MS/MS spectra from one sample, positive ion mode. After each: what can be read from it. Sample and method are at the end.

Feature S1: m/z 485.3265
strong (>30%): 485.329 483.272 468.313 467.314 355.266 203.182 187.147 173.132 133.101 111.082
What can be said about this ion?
The ion is C30H45O5+. Retention time: 5.1 min.
Fragment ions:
- m/z 133.101 C10H13+
- m/z 173.132 C13H17+
- m/z 355.266 C24H35O2+ (loss of C6H10O3)
- m/z 467.314 C30H43O4+ (loss of H2O)
- m/z 485.329 C30H45O5+ (precursor)

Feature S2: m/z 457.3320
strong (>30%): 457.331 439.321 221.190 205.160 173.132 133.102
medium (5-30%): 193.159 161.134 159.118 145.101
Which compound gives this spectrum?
The ion is C29H45O4+. Retention time: 5.3 min.
Fragment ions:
- m/z 133.102 C10H13+
- m/z 145.101 C11H13+
- m/z 159.118 C12H15+
- m/z 161.134 C12H17+
- m/z 173.132 C13H17+
- m/z 193.159 C13H21O+
- m/z 205.160 C14H21O+
- m/z 221.190 C15H25O+
- m/z 439.321 C29H43O3+ (loss of H2O)
- m/z 457.331 C29H45O4+ (precursor)

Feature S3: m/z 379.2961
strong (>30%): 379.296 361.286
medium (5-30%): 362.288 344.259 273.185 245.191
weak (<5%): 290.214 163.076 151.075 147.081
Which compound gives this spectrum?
C22H39N2O3+; most likely C22H38N2O3 as [M+H]+. No structure assigned. Retention time: 5.1 min.
Fragment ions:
- m/z 147.081 C10H11O+
- m/z 151.075 C9H11O2+
- m/z 163.076 C10H11O2+
- m/z 245.191 C17H25O+ (loss of C5H14N2O2)
- m/z 290.214 C18H28NO2+ (loss of C4H11NO)
- m/z 344.259 C22H34NO2+ (loss of H2O + NH3)
- m/z 361.286 C22H37N2O2+ (loss of H2O)
- m/z 379.296 C22H39N2O3+ (precursor)

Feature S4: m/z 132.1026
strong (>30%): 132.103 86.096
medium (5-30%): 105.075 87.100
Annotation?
C6H14NO2+; most likely C6H13NO2 as [M+H]+. No structure assigned. Retention time: 4.5 min.
Structure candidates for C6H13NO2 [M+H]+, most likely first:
- 0.30 Isoleucine, CCC(C)C(N)C(=O)O
- 0.04 Leucine, CC(C)CC(N)C(=O)O
- 0.66 none of these
Fragment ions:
- m/z 86.096 C5H12N+ (loss of CH2O2)
- m/z 132.103 C6H14NO2+ (precursor)

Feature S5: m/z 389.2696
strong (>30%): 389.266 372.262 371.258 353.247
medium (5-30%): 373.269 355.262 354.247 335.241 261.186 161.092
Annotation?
The ion is C24H37O4+. Class: Steroids and steroid derivatives. Retention time: 4.7 min.
Structure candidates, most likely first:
- 0.04 3beta-Hydroxy-11-oxo-5beta-chol-8-en-24-oic Acid, CC(CCC(=O)O)C1CCC2C3=C(C(=O)CC21C)C1(C)CCC(O)CC1CC3 as [M+H]+
- 0.04 3,12-Diketocholanic acid, CC(CCC(=O)O)C1CCC2C3CCC4CC(=O)CCC4(C)C3CC(=O)C12C as [M+H]+
- 0.03 3beta,7alpha,12alpha-Trihydroxychol-5-en-24-oic Acid, CC(CCC(=O)O)C1CCC2C3C(O)C=C4CC(O)CCC4(C)C3CC(O)C12C as [M+H-H2O]+
- 0.89 none of these
Fragment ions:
- m/z 261.186 C17H25O2+ (loss of C7H12O2)
- m/z 353.247 C24H33O2+ (loss of 2 H2O)
- m/z 371.258 C24H35O3+ (loss of H2O)
- m/z 389.266 C24H37O4+ (precursor)

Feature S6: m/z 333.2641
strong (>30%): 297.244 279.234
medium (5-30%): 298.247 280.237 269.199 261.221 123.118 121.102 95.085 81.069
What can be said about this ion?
C18H37O5+; most likely C18H36O5 as [M+H]+. No structure assigned. Class: Fatty Acyls. Retention time: 4.8 min.
Fragment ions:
- m/z 81.069 C6H9+
- m/z 95.085 C7H11+
- m/z 121.102 C9H13+
- m/z 123.118 C9H15+
- m/z 261.221 C18H29O+ (loss of H8O4)
- m/z 279.234 C18H31O2+ (loss of 3 H2O)
- m/z 297.244 C18H33O3+ (loss of 2 H2O)

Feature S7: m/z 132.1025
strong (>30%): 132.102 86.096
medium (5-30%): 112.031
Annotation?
C6H14NO2+; most likely C6H13NO2 as [M+H]+. No structure assigned. Retention time: 3.8 min.
Structure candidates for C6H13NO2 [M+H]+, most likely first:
- 0.45 Leucine, CC(C)CC(N)C(=O)O
- 0.09 Isoleucine, CCC(C)C(N)C(=O)O
- 0.46 none of these
Fragment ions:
- m/z 86.096 C5H12N+ (loss of CH2O2)
- m/z 132.102 C6H14NO2+ (precursor)

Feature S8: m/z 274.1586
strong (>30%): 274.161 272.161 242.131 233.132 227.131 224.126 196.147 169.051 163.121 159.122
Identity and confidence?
Unknown. Retention time: 5.3 min.

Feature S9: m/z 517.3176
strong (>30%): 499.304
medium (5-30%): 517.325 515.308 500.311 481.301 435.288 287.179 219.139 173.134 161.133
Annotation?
C30H45O7+; most likely C30H44O7 as [M+H]+. No structure assigned. Retention time: 5.3 min.
Fragment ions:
- m/z 161.133 C12H17+
- m/z 173.134 C13H17+
- m/z 219.139 C14H19O2+
- m/z 435.288 C29H39O3+ (loss of CH6O4)
- m/z 499.304 C30H43O6+ (loss of H2O)

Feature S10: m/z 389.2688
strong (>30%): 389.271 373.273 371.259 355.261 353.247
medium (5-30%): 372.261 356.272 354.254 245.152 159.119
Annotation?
The ion is C24H37O4+. Retention time: 4.7 min.
Fragment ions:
- m/z 245.152 C16H21O2+ (loss of C8H16O2)
- m/z 353.247 C24H33O2+ (loss of 2 H2O)
- m/z 371.259 C24H35O3+ (loss of H2O)
- m/z 389.271 C24H37O4+ (precursor)

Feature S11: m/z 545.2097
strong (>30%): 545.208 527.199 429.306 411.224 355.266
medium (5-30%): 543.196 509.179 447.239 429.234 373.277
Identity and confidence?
Not annotated. Retention time: 4.9 min.

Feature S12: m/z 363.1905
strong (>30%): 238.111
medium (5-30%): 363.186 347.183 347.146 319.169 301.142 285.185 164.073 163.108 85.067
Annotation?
No annotation. Retention time: 4.1 min.

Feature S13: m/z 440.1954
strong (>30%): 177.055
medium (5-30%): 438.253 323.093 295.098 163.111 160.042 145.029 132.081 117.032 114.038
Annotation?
Not annotated. Retention time: 4.5 min.

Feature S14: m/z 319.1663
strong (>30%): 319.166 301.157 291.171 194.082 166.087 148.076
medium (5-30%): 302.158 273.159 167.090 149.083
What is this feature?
C17H23N2O4+; most likely C17H22N2O4 as [M+H]+. No structure assigned. Retention time: 3.6 min.
Fragment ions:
- m/z 148.076 C9H10NO+ (loss of C8H13NO3)
- m/z 166.087 C9H12NO2+ (loss of C8H11NO2)
- m/z 194.082 C10H12NO3+ (loss of C7H11NO)
- m/z 273.159 C16H21N2O2+ (loss of CH2O2)
- m/z 291.171 C16H23N2O3+ (loss of CO)
- m/z 301.157 C17H21N2O3+ (loss of H2O)
- m/z 319.166 C17H23N2O4+ (precursor)

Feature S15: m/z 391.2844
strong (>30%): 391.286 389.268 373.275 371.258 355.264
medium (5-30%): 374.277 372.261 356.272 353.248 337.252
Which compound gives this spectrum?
The ion is C24H39O4+. Class: Steroids and steroid derivatives. Retention time: 4.8 min.
Fragment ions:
- m/z 337.252 C24H33O+ (loss of 3 H2O)
- m/z 355.264 C24H35O2+ (loss of 2 H2O)
- m/z 373.275 C24H37O3+ (loss of H2O)
- m/z 391.286 C24H39O4+ (precursor)

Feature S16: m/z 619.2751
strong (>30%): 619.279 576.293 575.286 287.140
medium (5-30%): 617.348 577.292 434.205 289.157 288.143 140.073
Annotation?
C33H39N4O8+; most likely C33H38N4O8 as [M+H]+. No structure assigned. Class: Tetrapyrroles and derivatives. Retention time: 4.4 min.
Structure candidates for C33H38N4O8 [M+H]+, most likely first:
- 0.16 C=CC1=C(C)C(Cc2[nH]c(C3c4[nH]c(CC5NC(=O)C(C)=C5CCO)c(C)c4C(=O)C3C(=O)O)c(CCC(=O)O)c2C)NC1=O (in silico)
- 0.84 none of these
Fragment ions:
- m/z 287.140 C16H19N2O3+
- m/z 575.286 C32H39N4O6+ (loss of CO2)
- m/z 619.279 C33H39N4O8+ (precursor)

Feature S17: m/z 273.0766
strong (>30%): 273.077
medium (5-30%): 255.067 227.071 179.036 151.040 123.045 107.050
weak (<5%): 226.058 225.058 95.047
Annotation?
C15H13O5+; most likely C15H12O5 as [M+H]+. No structure assigned. Retention time: 4.1 min.
Structure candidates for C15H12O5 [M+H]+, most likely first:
- 0.52 BIDD:ER0071, O=C1c2c(O)cc(O)cc2OCC1c1ccc(O)cc1
- 0.18 6-Hydroxydihydrodaidzein, O=C1c2cc(O)c(O)cc2OCC1c1ccc(O)cc1
- 0.05 8-Hydroxydihydrodaidzein, O=C1c2ccc(O)c(O)c2OCC1c1ccc(O)cc1
- 0.04 7,8-dihydroxy-3-(4-hydroxyphenyl)-3,4-dihydrochromen-2-one, O=C1Oc2c(ccc(O)c2O)CC1c1ccc(O)cc1
- 0.21 none of these
Fragment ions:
- m/z 107.050 C7H7O+ (loss of C8H6O4)
- m/z 123.045 C7H7O2+ (loss of C8H6O3)
- m/z 151.040 C8H7O3+ (loss of C7H6O2)
- m/z 179.036 C9H7O4+ (loss of C6H6O)
- m/z 227.071 C14H11O3+ (loss of CH2O2)
- m/z 255.067 C15H11O4+ (loss of H2O)
- m/z 273.077 C15H13O5+ (precursor)

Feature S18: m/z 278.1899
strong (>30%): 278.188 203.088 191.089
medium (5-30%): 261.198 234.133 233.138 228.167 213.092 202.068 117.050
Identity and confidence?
Not annotated. Retention time: 4.8 min.

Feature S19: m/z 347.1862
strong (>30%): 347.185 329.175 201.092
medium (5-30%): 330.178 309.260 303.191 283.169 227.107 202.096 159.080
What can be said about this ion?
C20H27O5+; most likely C20H26O5 as [M+H]+. No structure assigned. Class: Prenol lipids. Retention time: 4.2 min.
Structure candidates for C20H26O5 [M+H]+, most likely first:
- 0.44 CC(O)(CO)c1ccc2c(c1)C(=O)CC1C(C)(C(=O)O)CCCC21C
- 0.56 none of these
Fragment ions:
- m/z 159.080 C11H11O+ (loss of C9H16O4)
- m/z 201.092 C13H13O2+ (loss of C7H14O3)
- m/z 227.107 C15H15O2+ (loss of C5H12O3)
- m/z 283.169 C19H23O2+ (loss of CH2O2 + H2O)
- m/z 329.175 C20H25O4+ (loss of H2O)

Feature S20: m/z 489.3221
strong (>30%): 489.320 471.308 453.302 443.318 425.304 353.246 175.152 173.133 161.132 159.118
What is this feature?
The ion is C29H45O6+. Retention time: 4.5 min.
Structure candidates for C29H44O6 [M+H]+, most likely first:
- 0.12 CC1(C)CCC2(C(=O)O)CCC3=C(CCC4C3(C)CCC3C4(C)CC(O)C(O)C3(C)C(=O)O)C2C1
- 0.88 none of these
Fragment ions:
- m/z 159.118 C12H15+
- m/z 161.132 C12H17+
- m/z 173.133 C13H17+
- m/z 353.246 C24H33O2+ (loss of C5H12O4)
- m/z 425.304 C28H41O3+ (loss of CH2O2 + H2O)
- m/z 443.318 C28H43O4+ (loss of CH2O2)
- m/z 453.302 C29H41O4+ (loss of 2 H2O)
- m/z 471.308 C29H43O5+ (loss of H2O)
- m/z 489.320 C29H45O6+ (precursor)

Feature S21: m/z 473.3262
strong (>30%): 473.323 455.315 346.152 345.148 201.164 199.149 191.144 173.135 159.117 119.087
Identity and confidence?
The ion is C29H45O5+. Retention time: 4.4 min.
Fragment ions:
- m/z 119.087 C9H11+
- m/z 159.117 C12H15+
- m/z 191.144 C13H19O+
- m/z 199.149 C15H19+
- m/z 201.164 C15H21+
- m/z 455.315 C29H43O4+ (loss of H2O)
- m/z 473.323 C29H45O5+ (precursor)

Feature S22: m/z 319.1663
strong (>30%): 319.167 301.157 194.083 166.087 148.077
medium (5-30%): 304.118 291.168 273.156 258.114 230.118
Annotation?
C17H23N2O4+; most likely C17H22N2O4 as [M+H]+. No structure assigned. Retention time: 3.6 min.
Fragment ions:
- m/z 148.077 C9H10NO+ (loss of C8H13NO3)
- m/z 166.087 C9H12NO2+ (loss of C8H11NO2)
- m/z 194.083 C10H12NO3+ (loss of C7H11NO)
- m/z 230.118 C14H16NO2+ (loss of C3H7NO2)
- m/z 258.114 C15H16NO3+ (loss of C2H7NO)
- m/z 301.157 C17H21N2O3+ (loss of H2O)
- m/z 319.167 C17H23N2O4+ (precursor)

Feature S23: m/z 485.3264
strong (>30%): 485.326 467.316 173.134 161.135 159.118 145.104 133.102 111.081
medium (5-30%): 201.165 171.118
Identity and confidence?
The ion is C30H45O5+. Retention time: 5.1 min.
Fragment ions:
- m/z 111.081 C7H11O+
- m/z 133.102 C10H13+
- m/z 159.118 C12H15+
- m/z 171.118 C13H15+
- m/z 173.134 C13H17+
- m/z 201.165 C15H21+
- m/z 467.316 C30H43O4+ (loss of H2O)
- m/z 485.326 C30H45O5+ (precursor)

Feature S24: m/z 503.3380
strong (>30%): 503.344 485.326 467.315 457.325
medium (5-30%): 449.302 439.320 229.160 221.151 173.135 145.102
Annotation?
The ion is C30H47O6+. Retention time: 5.1 min.
Fragment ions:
- m/z 145.102 C11H13+
- m/z 229.160 C16H21O+
- m/z 439.320 C29H43O3+ (loss of CH2O2 + H2O)
- m/z 449.302 C30H41O3+ (loss of 3 H2O)
- m/z 467.315 C30H43O4+ (loss of 2 H2O)
- m/z 485.326 C30H45O5+ (loss of H2O)

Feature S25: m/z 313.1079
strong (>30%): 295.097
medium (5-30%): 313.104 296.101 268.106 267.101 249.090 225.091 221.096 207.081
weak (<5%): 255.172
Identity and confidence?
The ion is C18H17O5+. Retention time: 3.4 min.
Fragment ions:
- m/z 207.081 C15H11O+ (loss of C3H6O4)
- m/z 221.096 C16H13O+ (loss of C2H4O4)
- m/z 225.091 C15H13O2+ (loss of C3H4O3)
- m/z 249.090 C17H13O2+ (loss of CH2O2 + H2O)
- m/z 267.101 C17H15O3+ (loss of CH2O2)
- m/z 295.097 C18H15O4+ (loss of H2O)
- m/z 313.104 C18H17O5+ (precursor)

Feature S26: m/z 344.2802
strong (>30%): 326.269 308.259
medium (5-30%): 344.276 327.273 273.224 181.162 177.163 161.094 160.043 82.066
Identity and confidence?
The ion is C19H38NO4+. Retention time: 4.1 min.
Fragment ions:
- m/z 82.066 C5H8N+
- m/z 177.163 C13H21+ (loss of C6H17NO4)
- m/z 273.224 C19H29O+ (loss of H9NO3)
- m/z 308.259 C19H34NO2+ (loss of 2 H2O)
- m/z 326.269 C19H36NO3+ (loss of H2O)
- m/z 344.276 C19H38NO4+ (precursor)

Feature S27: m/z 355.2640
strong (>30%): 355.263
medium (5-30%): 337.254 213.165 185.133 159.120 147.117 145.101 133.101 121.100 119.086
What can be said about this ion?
The ion is C24H35O2+. Possibly formed in the source. Retention time: 4.8 min.
Fragment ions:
- m/z 119.086 C9H11+
- m/z 121.100 C9H13+
- m/z 133.101 C10H13+
- m/z 145.101 C11H13+
- m/z 147.117 C11H15+
- m/z 185.133 C14H17+ (loss of C10H18O2)
- m/z 213.165 C16H21+ (loss of C8H14O2)
- m/z 337.254 C24H33O+ (loss of H2O)
- m/z 355.263 C24H35O2+ (precursor)

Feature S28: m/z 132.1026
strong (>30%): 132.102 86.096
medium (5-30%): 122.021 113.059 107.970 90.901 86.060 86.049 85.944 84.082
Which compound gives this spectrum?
C6H14NO2+; most likely C6H13NO2 as [M+H]+. No structure assigned. Class: Carboxylic acids and derivatives. Retention time: 5.4 min.
Structure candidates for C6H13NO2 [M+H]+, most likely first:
- 0.18 Leucine, CC(C)CC(N)C(=O)O
- 0.04 Isoleucine, CCC(C)C(N)C(=O)O
- 0.78 none of these
Fragment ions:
- m/z 84.082 C5H10N+ (loss of CH4O2)
- m/z 86.060 C4H8NO+ (loss of C2H6O)
- m/z 86.096 C5H12N+ (loss of CH2O2)
- m/z 132.102 C6H14NO2+ (precursor)

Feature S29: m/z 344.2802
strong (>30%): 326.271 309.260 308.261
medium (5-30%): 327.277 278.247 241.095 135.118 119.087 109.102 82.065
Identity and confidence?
The ion is C19H38NO4+. Retention time: 4.1 min.
Fragment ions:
- m/z 82.065 C5H8N+
- m/z 109.102 C8H13+
- m/z 119.087 C9H11+
- m/z 135.118 C10H15+
- m/z 278.247 C18H32NO+ (loss of CH6O3)
- m/z 308.261 C19H34NO2+ (loss of 2 H2O)
- m/z 326.271 C19H36NO3+ (loss of H2O)

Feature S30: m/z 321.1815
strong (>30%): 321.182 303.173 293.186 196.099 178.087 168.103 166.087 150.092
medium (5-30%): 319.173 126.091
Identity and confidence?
C17H25N2O4+; most likely C17H24N2O4 as [M+H]+. No structure assigned. Retention time: 3.9 min.
Fragment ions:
- m/z 126.091 C7H12NO+ (loss of C10H13NO3)
- m/z 150.092 C9H12NO+ (loss of C8H13NO3)
- m/z 166.087 C9H12NO2+ (loss of C8H13NO2)
- m/z 168.103 C9H14NO2+ (loss of C8H11NO2)
- m/z 178.087 C10H12NO2+ (loss of C7H13NO2)
- m/z 293.186 C16H25N2O3+ (loss of CO)
- m/z 303.173 C17H23N2O3+ (loss of H2O)
- m/z 321.182 C17H25N2O4+ (precursor)

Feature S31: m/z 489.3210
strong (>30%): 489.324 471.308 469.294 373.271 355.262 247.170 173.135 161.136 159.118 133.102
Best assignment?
The ion is C29H45O6+. Retention time: 5.1 min.
Fragment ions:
- m/z 133.102 C10H13+
- m/z 159.118 C12H15+
- m/z 247.170 C16H23O2+
- m/z 355.262 C24H35O2+ (loss of C5H10O4)
- m/z 471.308 C29H43O5+ (loss of H2O)
- m/z 489.324 C29H45O6+ (precursor)

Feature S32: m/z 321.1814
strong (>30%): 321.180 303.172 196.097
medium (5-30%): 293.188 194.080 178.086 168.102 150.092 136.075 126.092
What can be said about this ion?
C17H25N2O4+; most likely C17H24N2O4 as [M+H]+. No structure assigned. Retention time: 3.8 min.
Fragment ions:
- m/z 126.092 C7H12NO+ (loss of C10H13NO3)
- m/z 136.075 C8H10NO+ (loss of C9H15NO3)
- m/z 150.092 C9H12NO+ (loss of C8H13NO3)
- m/z 168.102 C9H14NO2+ (loss of C8H11NO2)
- m/z 178.086 C10H12NO2+ (loss of C7H13NO2)
- m/z 196.097 C10H14NO3+ (loss of C7H11NO)
- m/z 293.188 C16H25N2O3+ (loss of CO)
- m/z 303.172 C17H23N2O3+ (loss of H2O)
- m/z 321.180 C17H25N2O4+ (precursor)

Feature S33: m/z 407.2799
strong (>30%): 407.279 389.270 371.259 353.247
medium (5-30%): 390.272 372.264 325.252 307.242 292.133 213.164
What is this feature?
The ion is C24H39O5+. Class: Steroids and steroid derivatives. Retention time: 5.2 min.
Fragment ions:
- m/z 213.164 C16H21+ (loss of C8H18O5)
- m/z 307.242 C23H31+ (loss of CH8O5)
- m/z 325.252 C23H33O+ (loss of CH6O4)
- m/z 353.247 C24H33O2+ (loss of 3 H2O)
- m/z 371.259 C24H35O3+ (loss of 2 H2O)
- m/z 389.270 C24H37O4+ (loss of H2O)
- m/z 407.279 C24H39O5+ (precursor)

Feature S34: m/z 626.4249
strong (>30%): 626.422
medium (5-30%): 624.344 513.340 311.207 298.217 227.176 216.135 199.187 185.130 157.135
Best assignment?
Not annotated. Retention time: 4.2 min.

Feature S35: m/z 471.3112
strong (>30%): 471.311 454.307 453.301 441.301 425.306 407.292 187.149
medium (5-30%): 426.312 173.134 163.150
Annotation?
The ion is C29H43O5+. Retention time: 5.2 min.
Fragment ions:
- m/z 163.150 C12H19+
- m/z 173.134 C13H17+
- m/z 187.149 C14H19+
- m/z 407.292 C28H39O2+ (loss of CH2O2 + H2O)
- m/z 425.306 C28H41O3+ (loss of CH2O2)
- m/z 441.301 C28H41O4+ (loss of CH2O)
- m/z 453.301 C29H41O4+ (loss of H2O)
- m/z 471.311 C29H43O5+ (precursor)

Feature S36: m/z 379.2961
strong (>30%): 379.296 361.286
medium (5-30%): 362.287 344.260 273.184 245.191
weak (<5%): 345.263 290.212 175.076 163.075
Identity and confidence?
Best ion formula, uncertain: C22H39N2O3+. Retention time: 5.1 min.
Fragment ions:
- m/z 163.075 C10H11O2+
- m/z 175.076 C11H11O2+
- m/z 245.191 C17H25O+ (loss of C5H14N2O2)
- m/z 290.212 C18H28NO2+ (loss of C4H11NO)
- m/z 344.260 C22H34NO2+ (loss of H2O + NH3)
- m/z 361.286 C22H37N2O2+ (loss of H2O)
- m/z 379.296 C22H39N2O3+ (precursor)

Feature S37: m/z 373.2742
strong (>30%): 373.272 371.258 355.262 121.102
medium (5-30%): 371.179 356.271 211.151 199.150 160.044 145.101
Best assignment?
The ion is C24H37O3+. Class: Steroids and steroid derivatives. Retention time: 4.5 min.
Fragment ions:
- m/z 121.102 C9H13+
- m/z 145.101 C11H13+
- m/z 199.150 C15H19+ (loss of C9H18O3)
- m/z 355.262 C24H35O2+ (loss of H2O)
- m/z 373.272 C24H37O3+ (precursor)

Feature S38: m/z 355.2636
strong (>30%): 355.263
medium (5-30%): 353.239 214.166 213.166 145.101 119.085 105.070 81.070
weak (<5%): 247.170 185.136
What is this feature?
The ion is C24H35O2+. Possibly formed in the source. Retention time: 4.8 min.
Fragment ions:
- m/z 81.070 C6H9+
- m/z 105.070 C8H9+
- m/z 119.085 C9H11+
- m/z 145.101 C11H13+
- m/z 213.166 C16H21+ (loss of C8H14O2)
- m/z 247.170 C16H23O2+ (loss of C8H12)
- m/z 355.263 C24H35O2+ (precursor)

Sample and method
Organism or sample type: Mus musculus
Acquired on: maXis
Preparation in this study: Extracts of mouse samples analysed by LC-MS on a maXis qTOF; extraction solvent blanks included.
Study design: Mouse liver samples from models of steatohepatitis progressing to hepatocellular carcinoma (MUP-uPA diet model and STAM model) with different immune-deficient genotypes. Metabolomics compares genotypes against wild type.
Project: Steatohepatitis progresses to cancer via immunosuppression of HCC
Tags: HCC, NAFLD, NASH
